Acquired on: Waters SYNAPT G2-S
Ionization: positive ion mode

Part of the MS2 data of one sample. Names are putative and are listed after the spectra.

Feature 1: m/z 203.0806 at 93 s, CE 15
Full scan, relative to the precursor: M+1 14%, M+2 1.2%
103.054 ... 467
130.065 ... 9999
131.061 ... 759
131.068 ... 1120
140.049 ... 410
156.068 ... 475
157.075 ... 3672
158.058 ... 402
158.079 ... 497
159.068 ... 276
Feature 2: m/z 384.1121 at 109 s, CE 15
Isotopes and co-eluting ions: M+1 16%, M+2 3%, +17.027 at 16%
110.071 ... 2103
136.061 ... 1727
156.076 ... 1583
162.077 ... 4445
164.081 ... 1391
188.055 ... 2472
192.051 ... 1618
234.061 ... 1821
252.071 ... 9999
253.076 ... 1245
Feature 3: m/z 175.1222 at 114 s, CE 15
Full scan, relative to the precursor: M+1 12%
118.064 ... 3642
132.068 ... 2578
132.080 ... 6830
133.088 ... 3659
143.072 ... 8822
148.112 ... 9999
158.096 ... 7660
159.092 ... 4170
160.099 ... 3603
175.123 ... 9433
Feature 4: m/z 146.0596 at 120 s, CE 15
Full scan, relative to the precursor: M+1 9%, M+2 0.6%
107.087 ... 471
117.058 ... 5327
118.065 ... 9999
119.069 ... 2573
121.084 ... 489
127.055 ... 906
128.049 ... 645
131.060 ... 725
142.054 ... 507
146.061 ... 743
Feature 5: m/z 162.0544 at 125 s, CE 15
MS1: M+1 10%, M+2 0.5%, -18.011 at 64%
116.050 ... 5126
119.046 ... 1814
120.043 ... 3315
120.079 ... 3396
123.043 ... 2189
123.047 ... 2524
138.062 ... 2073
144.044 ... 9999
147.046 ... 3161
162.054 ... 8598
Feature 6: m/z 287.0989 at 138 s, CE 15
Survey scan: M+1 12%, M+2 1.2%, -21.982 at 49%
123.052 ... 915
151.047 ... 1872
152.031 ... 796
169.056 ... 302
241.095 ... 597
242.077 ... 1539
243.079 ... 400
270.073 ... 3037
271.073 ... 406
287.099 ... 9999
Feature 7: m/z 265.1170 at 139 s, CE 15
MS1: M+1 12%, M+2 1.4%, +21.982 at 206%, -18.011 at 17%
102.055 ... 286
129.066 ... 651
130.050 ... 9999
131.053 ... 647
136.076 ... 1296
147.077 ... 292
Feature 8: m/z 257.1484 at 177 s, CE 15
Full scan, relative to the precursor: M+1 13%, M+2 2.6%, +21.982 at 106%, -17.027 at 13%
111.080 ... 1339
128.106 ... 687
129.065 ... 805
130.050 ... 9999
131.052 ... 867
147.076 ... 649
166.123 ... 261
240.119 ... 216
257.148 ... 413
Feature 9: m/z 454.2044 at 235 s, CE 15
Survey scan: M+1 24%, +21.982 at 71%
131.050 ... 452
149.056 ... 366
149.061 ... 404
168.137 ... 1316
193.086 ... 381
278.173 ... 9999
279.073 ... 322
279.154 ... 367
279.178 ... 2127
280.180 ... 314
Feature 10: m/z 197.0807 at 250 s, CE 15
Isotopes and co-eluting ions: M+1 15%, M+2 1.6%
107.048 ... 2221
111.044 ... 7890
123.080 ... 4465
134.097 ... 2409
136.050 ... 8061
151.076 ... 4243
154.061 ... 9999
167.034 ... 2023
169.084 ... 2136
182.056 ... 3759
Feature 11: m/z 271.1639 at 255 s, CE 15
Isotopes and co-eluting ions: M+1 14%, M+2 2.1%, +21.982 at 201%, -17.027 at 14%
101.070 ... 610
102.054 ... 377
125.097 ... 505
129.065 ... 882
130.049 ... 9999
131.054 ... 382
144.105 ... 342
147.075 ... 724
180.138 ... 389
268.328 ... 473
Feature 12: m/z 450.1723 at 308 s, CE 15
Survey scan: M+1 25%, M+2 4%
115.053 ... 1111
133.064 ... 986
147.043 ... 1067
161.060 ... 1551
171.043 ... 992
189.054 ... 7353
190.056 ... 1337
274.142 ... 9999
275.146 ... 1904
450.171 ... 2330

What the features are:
1 (203.0806): C11H11N2O2+; most likely C11H10N2O2 as [M+H]+. No structure assigned.
Structure candidates for C11H10N2O2 [M+H]+, most likely first: 0.09 Imino-tryptophan, N=C(Cc1c[nH]c2ccccc12)C(=O)O; 0.03 2-(1H-1,4-benzodiazepin-3-yl)acetic acid, O=C(O)CC1=CNc2ccccc2C=N1; 0.88 not listed
Fragment ions: 103.054 C8H7+; 130.065 C9H8N+ loss of C2H3NO2; 131.061 C8H7N2+ loss of C3H4O2; 140.049 C10H6N+ loss of CH5NO2; 157.075 C10H9N2+ loss of CH2O2
2 (384.1121): C14H17N5O8, [M+H]+: S-N6-succinyladenosine or an isomer (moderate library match). O=C(O)CC(Nc1ncnc2c1ncn2C1OC(CO)C(O)C1O)C(=O)O
3 (175.1222): C11H15N2+; most likely C11H14N2 as [M+H]+. No structure assigned.
Fragment ions: 118.064 C8H8N+ loss of C3H7N; 132.080 C9H10N+ loss of C2H5N; 148.112 C10H14N+ loss of HCN; 158.096 C11H12N+ loss of NH3; 159.092 C10H11N2+ loss of CH4; 175.123 C11H15N2+ (precursor)
4 (146.0596): Composition C9H8NO+; not identified further. May be an in-source fragment.
Fragment ions: 118.065 C8H8N+ loss of CO; 128.049 C9H6N+ loss of H2O; 146.061 C9H8NO+ (precursor)
5 (162.0544): Composition C9H8NO2+; not identified further. May be an in-source fragment.
Fragment ions: 116.050 C8H6N+ loss of CH2O2; 120.043 C7H6NO+ loss of C2H2O; 123.043 C7H7O2+ loss of C2HN; 144.044 C9H6NO+ loss of H2O; 162.054 C9H8NO2+ (precursor)
6 (287.0989): Phenylacetylglutamine, NC(=O)CCC(NC(=O)Cc1ccccc1)C(=O)O; C13H16N2O4, [M+Na]+. No standard was run. Class: Carboxylic acids and derivatives.
Structure candidates for C13H16N2O4 [M+Na]+, most likely first: 0.90 Phenylacetylglutamine, NC(=O)CCC(NC(=O)Cc1ccccc1)C(=O)O; 0.10 not listed
Fragment ions: 123.052 C4H8N2NaO+; 151.047 C5H8N2NaO2+; 152.031 C5H7NNaO3+; 241.095 C12H14N2NaO2+ loss of CH2O2; 242.077 C12H13NNaO3+ loss of CH3NO; 270.073 C13H13NNaO4+ loss of NH3; 287.099 C13H16N2NaO4+ (precursor)
7 (265.1170): Phenylacetylglutamine, NC(=O)CCC(NC(=O)Cc1ccccc1)C(=O)O; C13H16N2O4, [M+H]+. No standard was run. Class: Carboxylic acids and derivatives.
Structure candidates for C13H16N2O4 [M+H]+, most likely first: 0.94 Phenylacetylglutamine, NC(=O)CCC(NC(=O)Cc1ccccc1)C(=O)O; 0.06 not listed
Fragment ions: 129.066 C5H9N2O2+; 130.050 C5H8NO3+ (piece *C(CCC(N)=O)C(=O)O); 136.076 C8H10NO+ (piece *NC(=O)Cc1ccccc1)
8 (257.1484): C12H21N2O4+; most likely C12H20N2O4 as [M+H]+. No structure assigned. Class: Carboxylic acids and derivatives.
Structure candidates for C12H20N2O4 [M+H]+, most likely first: 0.08 C=CCCCCC(=O)NC(CCC(N)=O)C(=O)O (in silico); 0.03 N(2)-[(2E)-3-methylhex-2-enoyl]-glutamine, CCCC(C)=CC(=O)NC(CCC(N)=O)C(=O)O; 0.89 not listed
Fragment ions: 111.080 C7H11O+; 128.106 C7H14NO+; 129.065 C5H9N2O2+; 130.050 C5H8NO3+; 147.076 C5H11N2O3+; 257.148 C12H21N2O4+ (precursor)
9 (454.2044): Composition C22H32NO9+; not identified further. Class: Organooxygen compounds.
Fragment ions: 131.050 C9H7O+; 149.061 C9H9O2+
10 (197.0807): C10H13O4+; most likely C10H12O4 as [M+H]+. No structure assigned.
Structure candidates for C10H12O4 [M+H]+, most likely first: 0.08 2,6-dimethoxy-3,5-dimethylcyclohexa-2,5-diene-1,4-dione, COC1=C(C)C(=O)C(C)=C(OC)C1=O; 0.05 p-Benzoquinone, 2,5-dimethoxy-3,6-dimethyl-, COC1=C(C)C(=O)C(OC)=C(C)C1=O; 0.04 Aurantiogliocladin, COC1=C(OC)C(=O)C(C)=C(C)C1=O; 0.04 2-hydroxy-4,6-dimethoxy-3-methylbenzaldehyde, COc1cc(OC)c(C=O)c(O)c1C; 0.79 not listed
Fragment ions: 107.048 C7H7O+ loss of C3H6O3; 111.044 C6H7O2+ loss of C4H6O2; 123.080 C8H11O+ loss of C2H2O3; 151.076 C9H11O2+ loss of CH2O2; 167.034 C8H7O4+ loss of C2H6
11 (271.1639): C13H23N2O4+; most likely C13H22N2O4 as [M+H]+. No structure assigned.
Fragment ions: 101.070 C4H9N2O+; 125.097 C8H13O+; 129.065 C5H9N2O2+; 130.049 C5H8NO3+
12 (450.1723): C22H28NO9+; most likely C22H27NO9 as [M+H]+. No structure assigned. Class: Organooxygen compounds.
Structure candidates for C22H27NO9 [M+H]+, most likely first: 0.17 O=C(O)C1OC(Oc2cc(C=CC=CC(=O)N3CCCCC3)ccc2O)C(O)C(O)C1O; 0.06 O=C(O)C1OC(Oc2ccc(C=CC=CC(=O)N3CCCCC3)cc2O)C(O)C(O)C1O (in silico); 0.77 not listed
Fragment ions: 115.053 C9H7+; 133.064 C9H9O+; 147.043 C9H7O2+; 161.060 C10H9O2+; 171.043 C11H7O2+; 189.054 C11H9O3+; 274.142 C16H20NO3+; 450.171 C22H28NO9+ (precursor)
